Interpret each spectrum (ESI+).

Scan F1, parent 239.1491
strong (>30%): 89.060 [C4H9O2+] 133.086 [C6H13O3+]
medium (5-30%): 239.149 [C10H23O6+ (precursor)]
weak (<5%): 151.096 177.112 [C8H17O4+] 195.122
-> Ion formula C10H23O6+; adduct and structure open. Class: Organooxygen compounds. May be an in-source fragment. RT 2.7 min.

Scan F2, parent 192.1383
strong (>30%): 133.065 [C9H9O+] 192.138 [C12H18NO+ (precursor)]
medium (5-30%): 58.065 [C3H8N+] 97.065 [C6H9O+] 105.070 [C8H9+]
weak (<5%): 111.081 [C7H11O+] 139.075 157.086 175.096
-> Ion formula C12H18NO+; adduct and structure open. RT 2.5 min.
Chance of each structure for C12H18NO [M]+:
  (4-acetylphenyl)methyl-trimethylazanium, CC(=O)c1ccc(C[N+](C)(C)C)cc1, p=0.40
  trimethyl-(2-oxo-1-phenylpropyl)azanium, CC(=O)C(c1ccccc1)[N+](C)(C)C, p=0.04
  not listed, p=0.56

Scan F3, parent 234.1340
strong (>30%): 173.081 [C8H13O4+] 175.075 199.096 [C10H15O4+] 217.107 [C10H17O5+]
medium (5-30%): 58.065 97.065 [C6H9O+] 111.044 [C6H7O2+] 111.081 [C7H11O+] 131.085 139.075 [C8H11O2+] 153.091 [C9H13O2+] 155.070 [C8H11O3+] 171.102 [C9H15O3+] 181.086 [C10H13O3+]
-> Likely formula C10H16O5 ([M+NH4]+, ion C10H20NO5+). RT 2.6 min.

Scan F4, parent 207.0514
strong (>30%): 207.051 [C8H7N4O3+ (precursor)]
medium (5-30%): 165.041 [C6H5N4O2+] 189.040 [C8H5N4O2+]
weak (<5%): 73.065 118.040 [C6H4N3+] 136.050 [C6H6N3O+] 146.035 [C7H4N3O+] 148.083 154.061 165.102 166.025 [C6H4N3O3+] 180.040 [C7H6N3O3+] 189.094 190.024
-> Likely formula C8H6N4O3 ([M+H]+, ion C8H7N4O3+). RT 2.7 min.

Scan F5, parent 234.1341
strong (>30%): 141.054 [C7H9O3+] 155.070 [C8H11O3+] 175.075 199.096 [C10H15O4+] 217.107 [C10H17O5+]
medium (5-30%): 90.055 97.065 [C6H9O+] 101.060 [C5H9O2+] 111.044 [C6H7O2+] 111.081 [C7H11O+] 139.075 [C8H11O2+] 153.091 [C9H13O2+] 171.101 [C9H15O3+] 173.081 [C8H13O4+]
-> Likely formula C10H16O5 ([M+NH4]+, ion C10H20NO5+). RT 2.9 min.

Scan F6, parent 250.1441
strong (>30%): 129.055 [C6H9O3+] 131.085 [C10H11+] 250.144 [C14H20NO3+ (precursor)]
medium (5-30%): 58.065 [C3H8N+] 115.076 [C6H11O2+] 147.080 [C10H11O+] 169.086 [C9H13O3+] 169.122 [C10H17O2+] 171.065 187.096 191.070 [C11H11O3+] 197.081 204.138 [C13H18NO+] 215.091
-> Ion formula C14H20NO3+; adduct and structure open. RT 2.7 min.

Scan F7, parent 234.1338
strong (>30%): 97.065 [C6H9O+] 111.081 [C7H11O+] 139.075 [C8H11O2+] 217.107 [C10H17O5+]
medium (5-30%): 111.044 [C6H7O2+] 125.096 [C8H13O+] 153.091 [C9H13O2+] 155.070 [C8H11O3+] 157.086 [C8H13O3+] 171.101 [C9H15O3+] 173.081 [C8H13O4+] 199.096 [C10H15O4+]
weak (<5%): 93.070 199.060
-> Ion formula C10H20NO5+; adduct and structure open. RT 2.5 min.

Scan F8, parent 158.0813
strong (>30%): 112.076 [C6H10NO+] 113.060 [C6H9O2+] 140.070 [C7H10NO2+]
medium (5-30%): 69.033 [C4H5O+] 95.049 [C6H7O+] 141.054 [C7H9O3+]
weak (<5%): 67.054 69.070 [C5H9+]
-> Ion formula C7H12NO3+; adduct and structure open. RT 2.8 min.

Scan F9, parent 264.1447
strong (>30%): 103.039 [C4H7O3+] 127.075 [C7H11O2+] 145.086 [C7H13O3+] 169.086 [C9H13O3+]
medium (5-30%): 99.081 [C6H11O+] 109.065 [C7H9O+] 111.044 [C6H7O2+] 123.081 [C8H11O+] 183.101 [C10H15O3+] 193.086 [C11H13O3+] 211.096 [C11H15O4+] 229.107 [C11H17O5+] 247.118 [C11H19O6+]
weak (<5%): 117.091 [C6H13O2+]
-> Ion formula C11H22NO6+; adduct and structure open. RT 2.8 min.

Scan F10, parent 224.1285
strong (>30%): 165.054 [C9H9O3+] 224.128 [C12H18NO3+ (precursor)]
medium (5-30%): 58.065 [C3H8N+] 60.081 [C3H10N+] 79.054 [C6H7+] 93.070 [C7H9+] 113.964 121.065 [C8H9O+] 141.959 159.969 182.902
weak (<5%): 91.054 [C7H7+] 119.049 [C8H7O+] 131.974
-> Ion formula C12H18NO3+; adduct and structure open. RT 2.6 min.

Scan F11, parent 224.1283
strong (>30%): 165.055 [C9H9O3+] 224.128 [C12H18NO3+ (precursor)]
medium (5-30%): 58.065 [C3H8N+] 60.081 [C3H10N+] 79.054 [C6H7+] 93.070 [C7H9+] 113.964 121.065 [C8H9O+] 141.959 159.969 182.902
weak (<5%): 91.054 [C7H7+] 119.049 [C8H7O+] 200.972
-> Ion formula C12H18NO3+; adduct and structure open. RT 2.5 min.

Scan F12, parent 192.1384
strong (>30%): 133.065 [C9H9O+] 192.138 [C12H18NO+ (precursor)]
medium (5-30%): 58.065 [C3H8N+] 105.070 [C8H9+]
-> Ion formula C12H18NO+; adduct and structure open. RT 2.9 min.
Chance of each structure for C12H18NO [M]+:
  (4-acetylphenyl)methyl-trimethylazanium, CC(=O)c1ccc(C[N+](C)(C)C)cc1, p=0.30
  not listed, p=0.70

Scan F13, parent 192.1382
strong (>30%): 133.065 [C9H9O+] 192.138 [C12H18NO+ (precursor)]
medium (5-30%): 58.065 [C3H8N+] 105.070 [C8H9+]
-> Ion formula C12H18NO+; adduct and structure open. RT 2.8 min.
Chance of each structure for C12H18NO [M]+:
  (4-acetylphenyl)methyl-trimethylazanium, CC(=O)c1ccc(C[N+](C)(C)C)cc1, p=0.30
  not listed, p=0.70

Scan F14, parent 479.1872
strong (>30%): 126.055 [C6H8NO2+] 138.055 [C7H8NO2+] 168.065 [C8H10NO3+] 186.076 [C8H12NO4+] 204.087 [C8H14NO5+]
medium (5-30%): 84.045 [C4H6NO+] 98.060 [C5H8NO+] 144.065 [C6H10NO3+] 276.107 [C11H18NO7+]
weak (<5%): 96.044
-> Ion formula C19H31N2O12+; adduct and structure open. Class: Organooxygen compounds. RT 2.6 min.

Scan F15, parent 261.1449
strong (>30%): 84.045 [C4H6NO+] 86.096 [C5H12N+] 132.102 [C6H14NO2+]
medium (5-30%): 130.050 [C5H8NO3+] 198.112 [C10H16NO3+] 244.118 [C11H18NO5+] 261.145 [C11H21N2O5+ (precursor)]
weak (<5%): 69.070 170.117 [C9H16NO2+]
-> gamma-Glutamylleucine, C11H20N2O5, [M+H]+, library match (level 2). SMILES CC(C)CC(NC(=O)CCC(N)C(=O)O)C(=O)O Regioisomers cannot be ruled out by MS2. Compound class: Organic acids and derivatives > Carboxylic acids and derivatives. RT 2.8 min.

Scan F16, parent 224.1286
strong (>30%): 165.055 [C9H9O3+] 224.128 [C12H18NO3+ (precursor)]
medium (5-30%): 58.065 [C3H8N+] 60.081 [C3H10N+] 79.054 [C6H7+] 93.070 [C7H9+] 113.964 121.065 [C8H9O+] 141.959 159.969 182.902
weak (<5%): 119.049 [C8H7O+] 131.974 200.972
-> Ion formula C12H18NO3+; adduct and structure open. RT 2.8 min.

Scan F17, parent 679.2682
strong (>30%): 126.055 [C6H8NO2+] 138.055 [C7H8NO2+] 148.060 [C5H10NO4+ from *NC(CCC(=O)O)C(=O)O] 168.065 [C8H10NO3+] 186.076 [C8H12NO4+] 204.087 [C8H14NO5+ HexNAc oxonium] 329.135 [C14H21N2O7+]
medium (5-30%): 116.071 [C5H10NO2+] 130.050 144.065 [C6H10NO3+] 222.097 291.119 [C11H19N2O7+ from *OC(C)C(=O)NC(C)C(=O)NC(CCC(=O)O)C(=O)O] 301.139 [C13H21N2O6+] 476.187
-> Level 2: (NAG)(anNAM)-Ae | C27H42N4O16 | [M+H]+ | CC(=O)NC1C(OC2C3COC(O3)C(NC(C)=O)C2OC(C)C(=O)NC(C)C(=O)NC(CCC(=O)O)C(=O)O)OC(CO)C(O)C1O. Compound class: Carboxylic acids and derivatives. RT 2.8 min.

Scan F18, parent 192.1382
strong (>30%): 133.065 [C9H9O+] 192.138 [C12H18NO+ (precursor)]
medium (5-30%): 58.065 [C3H8N+] 105.070 [C8H9+]
-> Ion formula C12H18NO+; adduct and structure open. RT 2.7 min.
Chance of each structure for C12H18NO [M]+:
  (4-acetylphenyl)methyl-trimethylazanium, CC(=O)c1ccc(C[N+](C)(C)C)cc1, p=0.30
  not listed, p=0.70

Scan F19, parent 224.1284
strong (>30%): 165.055 [C9H9O3+] 224.128 [C12H18NO3+ (precursor)]
medium (5-30%): 58.065 [C3H8N+] 60.081 [C3H10N+] 79.054 [C6H7+] 93.070 [C7H9+] 113.964 121.065 [C8H9O+] 141.959 159.969 182.902
weak (<5%): 91.054 [C7H7+] 119.049 [C8H7O+] 200.972
-> Ion formula C12H18NO3+; adduct and structure open. RT 2.7 min.

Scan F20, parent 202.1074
strong (>30%): 59.049 [C3H7O+] 100.076 [C5H10NO+] 110.060 [C6H8NO+] 124.076 [C7H10NO+] 125.060 [C7H9O2+] 142.086 [C7H12NO2+] 144.102 [C7H14NO2+] 152.071 [C8H10NO2+] 184.097 [C9H14NO3+] 202.107 [C9H16NO4+ (precursor)]
medium (5-30%): 82.065 [C5H8N+] 83.049 [C5H7O+] 126.055 [C6H8NO2+] 126.091 [C7H12NO+]
-> Ion formula C9H16NO4+; adduct and structure open. RT 2.6 min.

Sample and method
Study organism: Cyanobacteria
Instrument: Q Exactive
Preparation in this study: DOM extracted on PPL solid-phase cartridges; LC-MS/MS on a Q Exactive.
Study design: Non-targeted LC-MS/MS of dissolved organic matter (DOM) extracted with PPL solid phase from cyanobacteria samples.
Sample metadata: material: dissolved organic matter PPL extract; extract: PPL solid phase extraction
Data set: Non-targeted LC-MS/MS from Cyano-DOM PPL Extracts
